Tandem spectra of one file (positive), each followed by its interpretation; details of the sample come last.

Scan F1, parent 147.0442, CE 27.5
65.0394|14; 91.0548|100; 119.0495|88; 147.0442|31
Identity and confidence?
Composition C9H7O2+; not identified further.
Fragment ions: 65.0394 C5H5+ (loss of C4H2O2); 91.0548 C7H7+ (loss of C2O2); 119.0495 C8H7O+ (loss of CO); 147.0442 C9H7O2+ precursor

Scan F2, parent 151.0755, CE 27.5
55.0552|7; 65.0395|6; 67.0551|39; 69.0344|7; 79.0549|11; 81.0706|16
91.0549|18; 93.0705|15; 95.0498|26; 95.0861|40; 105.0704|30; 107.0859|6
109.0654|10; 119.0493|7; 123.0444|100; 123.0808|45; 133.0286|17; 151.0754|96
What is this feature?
Composition C9H11O2+; not identified further.
Fragment ions: 55.0552 C4H7+ (loss of C5H4O2); 65.0395 C5H5+ (loss of C4H6O2); 67.0551 C5H7+ (loss of C4H4O2); 69.0344 C4H5O+ (loss of C5H6O); 79.0549 C6H7+ (loss of C3H4O2); 81.0706 C6H9+ (loss of C3H2O2); 91.0549 C7H7+ (loss of C2H4O2); 93.0705 C7H9+ (loss of C2H2O2); 95.0498 C6H7O+ (loss of C3H4O); 95.0861 C7H11+ (loss of C2O2); 105.0704 C8H9+ (loss of CH2O2); 107.0859 C8H11+ (loss of CO2); 109.0654 C7H9O+ (loss of C2H2O); 119.0493 C8H7O+ (loss of CH4O); 123.0444 C7H7O2+ (loss of C2H4); 123.0808 C8H11O+ (loss of CO); 151.0754 C9H11O2+ precursor

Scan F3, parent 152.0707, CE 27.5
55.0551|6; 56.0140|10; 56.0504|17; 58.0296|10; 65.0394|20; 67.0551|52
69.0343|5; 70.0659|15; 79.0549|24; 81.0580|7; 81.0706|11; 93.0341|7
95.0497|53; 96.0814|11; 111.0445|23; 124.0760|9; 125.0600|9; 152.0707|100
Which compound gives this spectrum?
Composition C8H10NO2+; not identified further.
Fragment ions: 55.0551 C4H7+ (loss of C4H3NO2); 56.0140 C2H2NO+ (loss of C6H8O); 56.0504 C3H6N+ (loss of C5H4O2); 58.0296 C2H4NO+ (loss of C6H6O); 65.0394 C5H5+ (loss of C3H5NO2); 67.0551 C5H7+ (loss of C3H3NO2); 69.0343 C4H5O+ (loss of C4H5NO); 70.0659 C4H8N+ (loss of C4H2O2); 79.0549 C6H7+ (loss of C2H3NO2); 81.0706 C6H9+ (loss of C2HNO2); 93.0341 C6H5O+ (loss of C2H5NO); 95.0497 C6H7O+ (loss of C2H3NO); 96.0814 C6H10N+ (loss of C2O2); 111.0445 C6H7O2+ (loss of C2H3N); 124.0760 C7H10NO+ (loss of CO); 125.0600 C7H9O2+ (loss of HCN); 152.0707 C8H10NO2+ precursor

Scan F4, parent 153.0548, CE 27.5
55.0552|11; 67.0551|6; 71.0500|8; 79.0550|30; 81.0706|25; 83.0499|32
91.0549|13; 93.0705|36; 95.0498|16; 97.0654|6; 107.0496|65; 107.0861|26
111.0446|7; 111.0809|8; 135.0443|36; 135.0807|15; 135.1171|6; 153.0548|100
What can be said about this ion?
C8H9O3+; most likely C8H8O3 as [M+H]+. No structure assigned.
Structure candidates for C8H8O3 [M+H]+, most likely first: 2',4'-dihydroxyacetophenone, CC(=O)c1ccc(O)cc1O 0.17; 2',3'-Dihydroxyacetophenone, CC(=O)c1cccc(O)c1O 0.05; Tetrahydrophthalic anhydride, O=C1OC(=O)C2CC=CCC12 0.04; 2,6-dihydroxyacetophenone, CC(=O)c1c(O)cccc1O 0.03; 2-(hydroxymethyl)benzoic acid, O=C(O)c1ccccc1CO 0.03; other 0.68
Fragment ions: 55.0552 C4H7+ (loss of C4H2O3); 67.0551 C5H7+ (loss of C3H2O3); 71.0500 C4H7O+ (loss of C4H2O2); 79.0550 C6H7+ (loss of C2H2O3); 81.0706 C6H9+ (loss of C2O3); 83.0499 C5H7O+ (loss of C3H2O2); 91.0549 C7H7+ (loss of CH2O3); 95.0498 C6H7O+ (loss of C2H2O2); 97.0654 C6H9O+ (loss of C2O2); 107.0496 C7H7O+ (loss of CH2O2); 111.0446 C6H7O2+ (loss of C2H2O); 135.0443 C8H7O2+ (loss of H2O); 153.0548 C8H9O3+ precursor

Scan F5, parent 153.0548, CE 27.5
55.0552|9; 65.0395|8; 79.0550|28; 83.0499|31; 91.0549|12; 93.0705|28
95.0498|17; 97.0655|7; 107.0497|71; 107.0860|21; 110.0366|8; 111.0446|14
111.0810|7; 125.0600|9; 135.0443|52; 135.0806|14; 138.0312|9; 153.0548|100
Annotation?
C8H9O3+; most likely C8H8O3 as [M+H]+. No structure assigned.
Structure candidates for C8H8O3 [M+H]+, most likely first: 6,8a-dihydro-4aH-pyrano[3,2-b]pyran-2-one, O=C1C=CC2OCC=CC2O1 0.06; CC1OC1C=C1C=CC(=O)O1 (in silico) 0.06; 5-[(E)-4-hydroxybut-2-enylidene]furan-2-one, O=C1C=CC(=CC=CCO)O1 0.03; other 0.85
Fragment ions: 55.0552 C4H7+ (loss of C4H2O3); 65.0395 C5H5+ (loss of C3H4O3); 79.0550 C6H7+ (loss of C2H2O3); 83.0499 C5H7O+ (loss of C3H2O2); 91.0549 C7H7+ (loss of CH2O3); 95.0498 C6H7O+ (loss of C2H2O2); 97.0655 C6H9O+ (loss of C2O2); 107.0497 C7H7O+ (loss of CH2O2); 110.0366 C6H6O2+•; 111.0446 C6H7O2+ (loss of C2H2O); 125.0600 C7H9O2+ (loss of CO); 135.0443 C8H7O2+ (loss of H2O); 138.0312 C7H6O3+•; 153.0548 C8H9O3+ precursor

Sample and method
Source given for the study: Nephrolepis auriculata
Acquired on: Q Exactive
Study: Reference metabolome of Nephrolepis auriculata, several tissues, redundant spectra removed
